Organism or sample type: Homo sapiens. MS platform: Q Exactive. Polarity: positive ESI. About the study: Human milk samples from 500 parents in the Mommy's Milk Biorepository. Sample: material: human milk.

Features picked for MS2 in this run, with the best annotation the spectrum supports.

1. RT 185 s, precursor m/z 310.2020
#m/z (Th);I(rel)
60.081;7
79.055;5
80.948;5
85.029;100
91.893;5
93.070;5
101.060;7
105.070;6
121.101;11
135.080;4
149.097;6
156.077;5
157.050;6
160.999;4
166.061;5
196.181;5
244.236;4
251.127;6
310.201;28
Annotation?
CAR 10:3, C17H27NO4, [M+H]+; acylcarnitine by its class-specific fragments. The chain is known only by its carbons and double bonds.
Peaks:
60.081: C3H10N+
79.055: C6H7+
85.029: C4H5O2+
93.070: C7H9+
101.060: C5H9O2+
105.070: C8H9+
121.101: C9H13+
149.097: C10H13O+
157.050: C7H9O4+
310.201: C17H28NO4+ (precursor)

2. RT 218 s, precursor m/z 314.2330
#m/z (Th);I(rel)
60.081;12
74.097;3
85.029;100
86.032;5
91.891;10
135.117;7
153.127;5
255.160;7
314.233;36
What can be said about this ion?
Fragments are those of a acylcarnitine. Mass fits CAR 10:1, C17H31NO4, as [M+H]+.
Peaks:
60.081: C3H10N+
85.029: C4H5O2+
135.117: C10H15+
153.127: C10H17O+
255.160: C14H23O4+ loss of C3H9N
314.233: C17H32NO4+ (precursor)

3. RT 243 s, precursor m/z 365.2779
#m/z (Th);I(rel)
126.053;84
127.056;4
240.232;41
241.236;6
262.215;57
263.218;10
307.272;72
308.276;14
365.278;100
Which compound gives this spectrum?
Lauramidopropyl betaine, CCCCCCCCCCCC(=O)NCCC[N+](C)(C)CC(=O)[O-] or a close isomer (C19H38N2O3, [M+Na]+). Class: Carboxylic acids and derivatives. (p = 0.93).
Structure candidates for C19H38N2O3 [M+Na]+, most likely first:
0.93 Lauramidopropyl betaine, CCCCCCCCCCCC(=O)NCCC[N+](C)(C)CC(=O)[O-]
0.07 something else
Peaks:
126.053: C4H9NNaO2+
240.232: C15H30NO+
262.215: C15H29NNaO+
307.272: C17H36N2NaO+ loss of C2H2O2
365.278: C19H38N2NaO3+ (precursor)

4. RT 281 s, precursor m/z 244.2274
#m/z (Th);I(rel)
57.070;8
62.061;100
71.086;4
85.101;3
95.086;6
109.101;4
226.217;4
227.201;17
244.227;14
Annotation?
N-lauroylethanolamine, C14H29NO2, [M+H]+, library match (level 2). SMILES CCCCCCCCCCCC(=O)NCCO Shorthand NAE 12:0. Chain isomers are possible. (Organic nitrogen compounds / Organonitrogen compounds).
Peaks:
57.070: C4H9+
62.061: C2H8NO+
71.086: C5H11+
95.086: C7H11+
109.101: C8H13+
226.217: C14H28NO+ loss of H2O
227.201: C14H27O2+ loss of NH3
244.227: C14H30NO2+ (precursor)

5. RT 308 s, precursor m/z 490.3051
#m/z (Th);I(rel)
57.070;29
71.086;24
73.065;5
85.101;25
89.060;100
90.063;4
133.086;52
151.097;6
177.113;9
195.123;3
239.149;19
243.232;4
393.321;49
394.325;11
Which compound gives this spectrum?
C21H48NO9S+; most likely C21H44O9S as [M+NH4]+. No structure assigned. Class: Organic sulfuric acids and derivatives. (p = 0.92).
Structure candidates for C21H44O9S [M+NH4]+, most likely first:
0.19 CCCCCCCCCCCOCCOCCOCCOCCOCCOS(=O)(=O)O (in silico)
0.81 something else
Peaks:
57.070: C4H9+
71.086: C5H11+
73.065: C4H9O+
85.101: C6H13+
89.060: C4H9O2+
133.086: C6H13O3+
151.097: C6H15O4+
177.113: C8H17O4+
239.149: C10H23O6+
243.232: C15H31O2+
393.321: C21H45O6+ loss of H3NO3S

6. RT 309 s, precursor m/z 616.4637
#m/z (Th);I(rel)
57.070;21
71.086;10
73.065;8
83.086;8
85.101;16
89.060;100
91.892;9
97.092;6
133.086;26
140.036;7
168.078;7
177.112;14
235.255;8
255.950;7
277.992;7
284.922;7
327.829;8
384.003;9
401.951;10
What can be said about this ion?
C30H66NO11+; most likely C30H62O11 as [M+NH4]+. No structure assigned. Class: Organooxygen compounds. (p = 0.93).
Structure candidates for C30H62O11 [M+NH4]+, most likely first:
0.48 CCCCCCCCCCOCCOCCOCCOCCOCCOCCOCCOCCOCCOCCO
0.03 CC(C)CCCCCCCOCCOCCOCCOCCOCCOCCOCCOCCOCCOCCO (in silico)
0.49 something else
Peaks:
57.070: C4H9+
71.086: C5H11+
73.065: C4H9O+
83.086: C6H11+
85.101: C6H13+
89.060: C4H9O2+
133.086: C6H13O3+
177.112: C8H17O4+

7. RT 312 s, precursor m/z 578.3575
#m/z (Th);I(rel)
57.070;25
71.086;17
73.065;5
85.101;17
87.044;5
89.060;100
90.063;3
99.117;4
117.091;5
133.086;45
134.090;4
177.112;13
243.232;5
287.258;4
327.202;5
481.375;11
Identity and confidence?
C25H56NO11S+; most likely C25H52O11S as [M+NH4]+. No structure assigned. Class: Organic sulfuric acids and derivatives. (p = 0.92).
Structure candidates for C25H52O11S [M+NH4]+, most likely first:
0.52 CCCCCCCCCCCOCCOCCOCCOCCOCCOCCOCCOS(=O)(=O)O
0.48 something else
Peaks:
57.070: C4H9+
71.086: C5H11+
73.065: C4H9O+
85.101: C6H13+
87.044: C4H7O2+
89.060: C4H9O2+
117.091: C6H13O2+
133.086: C6H13O3+
177.112: C8H17O4+
243.232: C15H31O2+
287.258: C17H35O3+
327.202: C14H31O8+
481.375: C25H53O8+ loss of H3NO3S

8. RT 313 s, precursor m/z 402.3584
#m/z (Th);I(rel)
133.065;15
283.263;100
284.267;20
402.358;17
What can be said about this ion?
Composition C23H48NO4+; not identified further. (p = 0.98).
Peaks:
133.065: C9H9O+
283.263: C18H35O2+
402.358: C23H48NO4+ (precursor)

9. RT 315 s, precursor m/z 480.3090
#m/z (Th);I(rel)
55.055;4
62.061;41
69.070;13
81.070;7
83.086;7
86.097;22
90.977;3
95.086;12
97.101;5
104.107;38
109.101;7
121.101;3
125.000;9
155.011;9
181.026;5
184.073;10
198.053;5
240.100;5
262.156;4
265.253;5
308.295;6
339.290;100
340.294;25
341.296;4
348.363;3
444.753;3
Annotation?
Composition C23H47NO7P+; not identified further. Class: Glycerophospholipids. (p = 1.00).
Peaks:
55.055: C4H7+
62.061: C2H8NO+
69.070: C5H9+
81.070: C6H9+
83.086: C6H11+
86.097: C5H12N+
95.086: C7H11+
97.101: C7H13+
104.107: C5H14NO+
109.101: C8H13+
125.000: C2H6O4P+
155.011: C3H8O5P+
181.026: C5H10O5P+
184.073: C5H15NO4P+
198.053: C5H13NO5P+
240.100: C8H19NO5P+
265.253: C18H33O+
308.295: C20H38NO+
339.290: C21H39O3+

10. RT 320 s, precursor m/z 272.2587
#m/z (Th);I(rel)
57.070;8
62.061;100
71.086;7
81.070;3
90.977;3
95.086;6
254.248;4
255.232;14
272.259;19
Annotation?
[M+H]+ of NAE 14:0, C16H33NO2 (rule-based lipid annotation).
Peaks:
57.070: C4H9+
62.061: C2H8NO+
71.086: C5H11+
95.086: C7H11+
254.248: C16H32NO+ loss of H2O
255.232: C16H31O2+ loss of NH3
272.259: C16H34NO2+ (precursor)

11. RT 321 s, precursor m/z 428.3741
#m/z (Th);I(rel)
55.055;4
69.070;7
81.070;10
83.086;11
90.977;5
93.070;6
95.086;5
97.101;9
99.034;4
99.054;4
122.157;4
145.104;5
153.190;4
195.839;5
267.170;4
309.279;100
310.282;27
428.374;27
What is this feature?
Composition C25H50NO4+; not identified further. (p = 0.99).
Structure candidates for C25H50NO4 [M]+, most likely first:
0.21 CCCCCCCCC=CCCCCCCCC(=O)OCC[N+](C)(CCO)CCO
0.04 CCCCCCCCC=CCCCCCCCC(=O)OCC[N+](C)(C)CC(O)CO
0.75 something else
Peaks:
55.055: C4H7+
69.070: C5H9+
81.070: C6H9+
83.086: C6H11+
93.070: C7H9+
95.086: C7H11+
97.101: C7H13+
309.279: C20H37O2+
428.374: C25H50NO4+ (precursor)

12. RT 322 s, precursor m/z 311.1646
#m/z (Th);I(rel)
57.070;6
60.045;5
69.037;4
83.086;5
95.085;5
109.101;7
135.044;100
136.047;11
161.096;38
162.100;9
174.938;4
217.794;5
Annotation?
Composition C20H23O3+; not identified further. Class: Linear 1,3-diarylpropanoids. (p = 1.00).
Peaks:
57.070: C4H9+
83.086: C6H11+
95.085: C7H11+
109.101: C8H13+
135.044: C8H7O2+
161.096: C11H13O+

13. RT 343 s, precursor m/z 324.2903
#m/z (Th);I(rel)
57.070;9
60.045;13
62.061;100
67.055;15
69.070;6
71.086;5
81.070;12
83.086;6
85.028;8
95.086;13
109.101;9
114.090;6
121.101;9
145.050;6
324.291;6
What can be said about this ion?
Level 3: NAE 18:2 | C20H37NO2 | [M+H]+.
Peaks:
57.070: C4H9+
60.045: C2H6NO+
62.061: C2H8NO+
67.055: C5H7+
69.070: C5H9+
71.086: C5H11+
81.070: C6H9+
83.086: C6H11+
85.028: C4H5O2+
95.086: C7H11+
109.101: C8H13+
121.101: C9H13+
324.291: C20H38NO2+ (precursor)

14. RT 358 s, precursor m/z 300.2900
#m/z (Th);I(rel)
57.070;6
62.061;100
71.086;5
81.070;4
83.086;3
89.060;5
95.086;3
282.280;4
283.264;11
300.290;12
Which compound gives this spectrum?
[M+H]+ of Palmitoylethanolamide (C18H37NO2); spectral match. CCCCCCCCCCCCCCCC(=O)NCCO Shorthand NAE 16:0. Chain isomers are possible. Belongs to Carboximidic acids and derivatives.
Peaks:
57.070: C4H9+
62.061: C2H8NO+
71.086: C5H11+
81.070: C6H9+
83.086: C6H11+
95.086: C7H11+
282.280: C18H36NO+ loss of H2O
283.264: C18H35O2+ loss of NH3
300.290: C18H38NO2+ (precursor)

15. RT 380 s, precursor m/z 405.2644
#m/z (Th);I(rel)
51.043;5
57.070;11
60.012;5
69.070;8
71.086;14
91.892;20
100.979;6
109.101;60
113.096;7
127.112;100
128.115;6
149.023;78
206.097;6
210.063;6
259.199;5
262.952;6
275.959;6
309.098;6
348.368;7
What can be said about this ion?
C24H37O5+; most likely C24H36O5 as [M+H]+. No structure assigned. Class: Benzene and substituted derivatives. (p = 0.93).
Peaks:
57.070: C4H9+
69.070: C5H9+
71.086: C5H11+
109.101: C8H13+
113.096: C7H13O+
127.112: C8H15O+
149.023: C8H5O3+

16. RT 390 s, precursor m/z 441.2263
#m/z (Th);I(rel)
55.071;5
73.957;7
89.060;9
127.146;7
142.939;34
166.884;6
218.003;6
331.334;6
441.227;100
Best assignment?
Unknown.

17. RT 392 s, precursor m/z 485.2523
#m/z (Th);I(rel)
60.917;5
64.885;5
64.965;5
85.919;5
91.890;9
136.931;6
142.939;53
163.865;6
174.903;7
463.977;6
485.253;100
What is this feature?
Unassigned.

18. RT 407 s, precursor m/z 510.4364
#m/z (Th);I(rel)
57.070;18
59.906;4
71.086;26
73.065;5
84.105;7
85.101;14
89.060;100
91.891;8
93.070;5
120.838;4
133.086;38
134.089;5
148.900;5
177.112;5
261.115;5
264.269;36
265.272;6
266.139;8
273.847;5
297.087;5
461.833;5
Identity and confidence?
Composition C27H60NO7+; not identified further. Class: Organooxygen compounds. (p = 0.99).
Peaks:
57.070: C4H9+
71.086: C5H11+
73.065: C4H9O+
85.101: C6H13+
93.070: C7H9+
264.269: C18H34N+
